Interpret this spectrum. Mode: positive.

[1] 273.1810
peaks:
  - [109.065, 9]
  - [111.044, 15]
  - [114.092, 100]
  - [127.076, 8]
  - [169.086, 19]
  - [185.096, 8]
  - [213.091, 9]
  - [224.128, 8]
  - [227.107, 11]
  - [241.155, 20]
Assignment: Ion C13H25N2O4+, likely [M+H]+ of C13H24N2O4; structure open. Class: Fatty Acyls. (p = 0.91). tR 240 s.
Assigned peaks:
- 241.155 = C12H21N2O3+
- 224.128 = C12H18NO3+
- 169.086 = C9H13O3+
- 127.076 = C7H11O2+
- 114.092 = C6H12NO+
- 111.044 = C6H7O2+
- 109.065 = C7H9O+

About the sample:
Source given for the study: environmental samples
Preparation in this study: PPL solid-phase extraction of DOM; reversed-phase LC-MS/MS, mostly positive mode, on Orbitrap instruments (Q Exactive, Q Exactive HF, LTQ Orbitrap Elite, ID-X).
Extract: PPL solid-phase extraction
Material: algae extract 5% in marine DOM
Method: laboratory 7
Project: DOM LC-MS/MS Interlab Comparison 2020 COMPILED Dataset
